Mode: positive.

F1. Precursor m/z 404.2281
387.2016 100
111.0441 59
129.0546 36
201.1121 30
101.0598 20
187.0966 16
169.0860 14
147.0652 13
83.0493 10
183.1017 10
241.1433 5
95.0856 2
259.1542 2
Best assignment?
Likely formula C19H30O8 ([M+NH4]+, ion C19H34NO8+). (p = 0.98). tR 555 s.
Assigned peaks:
  387.2016 = C19H31O8+ (loss of NH3)
  241.1433 = C13H21O4+
  201.1121 = C10H17O4+
  187.0966 = C9H15O4+
  183.1017 = C10H15O3+
  169.0860 = C9H13O3+
  147.0652 = C6H11O4+
  129.0546 = C6H9O3+
  111.0441 = C6H7O2+
  101.0598 = C5H9O2+
  83.0493 = C5H7O+

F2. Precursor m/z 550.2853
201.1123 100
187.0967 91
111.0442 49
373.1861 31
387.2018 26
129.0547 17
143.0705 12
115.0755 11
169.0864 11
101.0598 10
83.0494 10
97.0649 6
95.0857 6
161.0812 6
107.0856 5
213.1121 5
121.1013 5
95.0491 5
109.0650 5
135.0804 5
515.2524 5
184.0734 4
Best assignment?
Likely formula C25H40O12 ([M+NH4]+, ion C25H44NO12+). Likely class: Carboxylic acids and derivatives. (p = 0.97). tR 557 s.
Assigned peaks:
  387.2018 = C19H31O8+
  373.1861 = C18H29O8+
  213.1121 = C11H17O4+
  201.1123 = C10H17O4+
  187.0967 = C9H15O4+
  169.0864 = C9H13O3+
  161.0812 = C7H13O4+
  143.0705 = C7H11O3+
  135.0804 = C9H11O+
  129.0547 = C6H9O3+
  121.1013 = C9H13+
  115.0755 = C6H11O2+
  111.0442 = C6H7O2+
  109.0650 = C7H9O+
  107.0856 = C8H11+
  101.0598 = C5H9O2+
  97.0649 = C6H9O+
  95.0857 = C7H11+
  95.0491 = C6H7O+
  83.0494 = C5H7O+

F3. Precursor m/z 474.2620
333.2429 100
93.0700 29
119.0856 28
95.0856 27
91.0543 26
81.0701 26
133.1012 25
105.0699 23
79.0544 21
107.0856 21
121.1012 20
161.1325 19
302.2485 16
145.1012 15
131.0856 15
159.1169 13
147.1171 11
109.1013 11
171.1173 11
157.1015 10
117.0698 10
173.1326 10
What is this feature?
Fragments are those of a lysophosphatidylethanolamine. Mass fits LPE 18:4, C23H40NO7P, as [M+H]+. tR 559 s.
Assigned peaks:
  333.2429 = C21H33O3+
  302.2485 = C20H32NO+
  173.1326 = C13H17+
  171.1173 = C13H15+
  161.1325 = C12H17+
  159.1169 = C12H15+
  157.1015 = C12H13+
  147.1171 = C11H15+
  145.1012 = C11H13+
  133.1012 = C10H13+
  131.0856 = C10H11+
  121.1012 = C9H13+
  119.0856 = C9H11+
  117.0698 = C9H9+
  109.1013 = C8H13+
  107.0856 = C8H11+
  105.0699 = C8H9+
  95.0856 = C7H11+
  93.0700 = C7H9+
  91.0543 = C7H7+
  81.0701 = C6H9+
  79.0544 = C6H7+

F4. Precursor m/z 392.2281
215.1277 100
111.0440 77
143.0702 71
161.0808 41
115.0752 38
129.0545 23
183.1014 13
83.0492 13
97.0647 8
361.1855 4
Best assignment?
Likely formula C18H30O8 ([M+NH4]+, ion C18H34NO8+). (p = 1.00). tR 561 s.
Assigned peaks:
  215.1277 = C11H19O4+
  183.1014 = C10H15O3+
  161.0808 = C7H13O4+
  143.0702 = C7H11O3+
  129.0545 = C6H9O3+
  115.0752 = C6H11O2+
  111.0440 = C6H7O2+
  97.0647 = C6H9O+
  83.0492 = C5H7O+
Candidates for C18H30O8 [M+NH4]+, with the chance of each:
  0.31 COC(=O)CCCCC(=O)OCCCCOC(=O)CCCCC(=O)OC
  0.69 none of these

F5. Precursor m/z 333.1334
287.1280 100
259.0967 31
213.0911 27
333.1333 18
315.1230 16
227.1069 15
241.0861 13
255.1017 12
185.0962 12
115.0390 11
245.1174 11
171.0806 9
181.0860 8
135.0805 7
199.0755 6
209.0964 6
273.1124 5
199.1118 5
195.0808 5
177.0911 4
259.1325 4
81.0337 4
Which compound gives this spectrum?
Likely formula C18H20O6 ([M+H]+, ion C18H21O6+). (p = 0.90). tR 563 s.
Assigned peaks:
  333.1333 = C18H21O6+ (precursor)
  315.1230 = C18H19O5+ (loss of H2O)
  287.1280 = C17H19O4+ (loss of CH2O2)
  273.1124 = C16H17O4+ (loss of C2H4O2)
  259.1325 = C16H19O3+ (loss of C2H2O3)
  259.0967 = C15H15O4+ (loss of C3H6O2)
  255.1017 = C16H15O3+ (loss of C2H6O3)
  245.1174 = C15H17O3+ (loss of C3H4O3)
  241.0861 = C15H13O3+ (loss of C3H8O3)
  227.1069 = C15H15O2+
  213.0911 = C14H13O2+
  209.0964 = C15H13O+
  199.1118 = C14H15O+
  199.0755 = C13H11O2+
  195.0808 = C14H11O+
  185.0962 = C13H13O+
  181.0860 = C10H13O3+
  177.0911 = C11H13O2+
  171.0806 = C12H11O+
  135.0805 = C9H11O+
  115.0390 = C5H7O3+
  81.0337 = C5H5O+

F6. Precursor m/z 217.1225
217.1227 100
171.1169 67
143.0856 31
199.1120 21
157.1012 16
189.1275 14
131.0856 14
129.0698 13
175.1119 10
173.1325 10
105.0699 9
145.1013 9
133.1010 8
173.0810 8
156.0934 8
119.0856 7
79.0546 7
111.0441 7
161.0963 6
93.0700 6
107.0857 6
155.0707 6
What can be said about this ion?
The ion is C14H17O2+. (p = 1.00). tR 565 s.
Assigned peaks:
  217.1227 = C14H17O2+ (precursor)
  199.1120 = C14H15O+ (loss of H2O)
  189.1275 = C13H17O+ (loss of CO)
  175.1119 = C12H15O+ (loss of C2H2O)
  173.1325 = C13H17+ (loss of CO2)
  171.1169 = C13H15+ (loss of CH2O2)
  161.0963 = C11H13O+ (loss of C3H4O)
  157.1012 = C12H13+ (loss of C2H4O2)
  156.0934 = C12H12+•
  145.1013 = C11H13+ (loss of C3H4O2)
  143.0856 = C11H11+ (loss of C3H6O2)
  133.1010 = C10H13+ (loss of C4H4O2)
  131.0856 = C10H11+ (loss of C4H6O2)
  129.0698 = C10H9+ (loss of C4H8O2)
  119.0856 = C9H11+ (loss of C5H6O2)
  111.0441 = C6H7O2+
  107.0857 = C8H11+
  105.0699 = C8H9+
  93.0700 = C7H9+
  79.0546 = C6H7+

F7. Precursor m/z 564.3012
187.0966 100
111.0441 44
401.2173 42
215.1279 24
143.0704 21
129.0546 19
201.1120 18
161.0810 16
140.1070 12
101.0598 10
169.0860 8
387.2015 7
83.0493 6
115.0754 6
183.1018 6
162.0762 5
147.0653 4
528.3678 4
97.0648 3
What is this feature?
Likely formula C26H42O12 ([M+NH4]+, ion C26H46NO12+). (p = 0.99). tR 566 s.
Assigned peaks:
  401.2173 = C20H33O8+
  387.2015 = C19H31O8+
  215.1279 = C11H19O4+
  201.1120 = C10H17O4+
  187.0966 = C9H15O4+
  183.1018 = C10H15O3+
  169.0860 = C9H13O3+
  162.0762 = C6H12NO4+
  161.0810 = C7H13O4+
  147.0653 = C6H11O4+
  143.0704 = C7H11O3+
  129.0546 = C6H9O3+
  115.0754 = C6H11O2+
  111.0441 = C6H7O2+
  101.0598 = C5H9O2+
  83.0493 = C5H7O+

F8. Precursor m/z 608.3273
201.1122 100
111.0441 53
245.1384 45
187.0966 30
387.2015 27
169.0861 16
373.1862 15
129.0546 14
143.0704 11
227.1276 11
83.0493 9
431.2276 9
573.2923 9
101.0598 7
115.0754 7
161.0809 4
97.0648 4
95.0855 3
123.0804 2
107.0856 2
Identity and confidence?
Likely formula C28H46O13 ([M+NH4]+, ion C28H50NO13+). (p = 0.99). tR 572 s.
Assigned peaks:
  573.2923 = C28H45O12+ (loss of H2O + NH3)
  431.2276 = C21H35O9+
  387.2015 = C19H31O8+
  373.1862 = C18H29O8+
  245.1384 = C12H21O5+
  227.1276 = C12H19O4+
  201.1122 = C10H17O4+
  187.0966 = C9H15O4+
  169.0861 = C9H13O3+
  143.0704 = C7H11O3+
  129.0546 = C6H9O3+
  115.0754 = C6H11O2+
  111.0441 = C6H7O2+
  101.0598 = C5H9O2+
  83.0493 = C5H7O+

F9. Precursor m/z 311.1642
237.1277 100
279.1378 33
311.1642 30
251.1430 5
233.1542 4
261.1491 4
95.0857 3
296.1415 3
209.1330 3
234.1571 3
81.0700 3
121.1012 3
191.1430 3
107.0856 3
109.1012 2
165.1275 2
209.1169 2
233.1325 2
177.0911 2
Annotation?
The ion is C20H23O3+. (p = 1.00). tR 573 s.
Assigned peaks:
  311.1642 = C20H23O3+ (precursor)
  279.1378 = C19H19O2+ (loss of CH4O)
  251.1430 = C18H19O+ (loss of C2H4O2)
  237.1277 = C17H17O+ (loss of C3H6O2)

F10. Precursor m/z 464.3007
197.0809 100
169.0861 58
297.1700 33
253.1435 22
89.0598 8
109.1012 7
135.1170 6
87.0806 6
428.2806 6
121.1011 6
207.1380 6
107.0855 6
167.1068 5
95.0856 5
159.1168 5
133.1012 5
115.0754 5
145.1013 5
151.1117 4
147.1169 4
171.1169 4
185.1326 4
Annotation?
The ion is C26H42NO6+. (p = 0.99). tR 576 s.
Assigned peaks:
  428.2806 = C26H38NO4+ (loss of 2 H2O)
  297.1700 = C16H25O5+
  253.1435 = C14H21O4+
  207.1380 = C13H19O2+
  197.0809 = C10H13O4+
  185.1326 = C14H17+
  171.1169 = C13H15+
  169.0861 = C9H13O3+
  167.1068 = C10H15O2+
  159.1168 = C12H15+
  151.1117 = C10H15O+
  147.1169 = C11H15+
  145.1013 = C11H13+
  135.1170 = C10H15+
  133.1012 = C10H13+
  121.1011 = C9H13+
  115.0754 = C6H11O2+
  109.1012 = C8H13+
  107.0855 = C8H11+
  95.0856 = C7H11+
  87.0806 = C5H11O+

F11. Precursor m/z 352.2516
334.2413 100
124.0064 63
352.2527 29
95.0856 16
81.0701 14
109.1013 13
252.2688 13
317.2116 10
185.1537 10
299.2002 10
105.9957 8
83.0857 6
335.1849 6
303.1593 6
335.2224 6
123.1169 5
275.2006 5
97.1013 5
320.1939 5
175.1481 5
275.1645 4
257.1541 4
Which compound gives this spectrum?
Likely formula C17H37NO4S ([M+H]+, ion C17H38NO4S+). (p = 0.95). tR 578 s.
Assigned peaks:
  352.2527 = C17H38NO4S+ (precursor)
  334.2413 = C17H36NO3S+ (loss of H2O)
  252.2688 = C17H34N+ (loss of H4O4S)
  185.1537 = C11H21O2+
  175.1481 = C13H19+
  124.0064 = C2H6NO3S+
  123.1169 = C9H15+
  109.1013 = C8H13+
  105.9957 = C2H4NO2S+
  97.1013 = C7H13+
  95.0856 = C7H11+
  83.0857 = C6H11+
  81.0701 = C6H9+
Candidates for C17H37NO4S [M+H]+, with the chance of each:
  0.30 Capnine, CC(C)CCCCCCCCCCCC(O)C(N)CS(=O)(=O)O
  0.08 CCCCCCCCCCCCCCC(O)C(N)CS(=O)(=O)O (in silico)
  0.62 none of these

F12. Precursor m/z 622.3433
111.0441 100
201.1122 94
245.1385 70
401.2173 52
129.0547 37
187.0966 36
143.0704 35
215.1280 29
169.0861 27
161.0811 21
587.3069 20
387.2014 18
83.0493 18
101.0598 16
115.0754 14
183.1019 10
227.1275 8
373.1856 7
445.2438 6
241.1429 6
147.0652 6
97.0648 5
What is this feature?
Likely formula C29H48O13 ([M+NH4]+, ion C29H52NO13+). (p = 0.99). tR 579 s.
Assigned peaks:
  587.3069 = C29H47O12+ (loss of H2O + NH3)
  445.2438 = C22H37O9+
  401.2173 = C20H33O8+
  387.2014 = C19H31O8+
  373.1856 = C18H29O8+
  245.1385 = C12H21O5+
  241.1429 = C13H21O4+
  227.1275 = C12H19O4+
  215.1280 = C11H19O4+
  201.1122 = C10H17O4+
  187.0966 = C9H15O4+
  183.1019 = C10H15O3+
  169.0861 = C9H13O3+
  161.0811 = C7H13O4+
  147.0652 = C6H11O4+
  143.0704 = C7H11O3+
  129.0547 = C6H9O3+
  115.0754 = C6H11O2+
  111.0441 = C6H7O2+
  101.0598 = C5H9O2+
  97.0648 = C6H9O+
  83.0493 = C5H7O+

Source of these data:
Source given for the study: Ocean Environmental Samples
MS platform: Q Exactive
Study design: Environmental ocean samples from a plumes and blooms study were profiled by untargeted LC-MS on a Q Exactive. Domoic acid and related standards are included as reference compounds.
Method: Q Exactive LC-MS
Project: 220420 PlumesBlooms EnvMetabOrbi
Keywords: Ocean
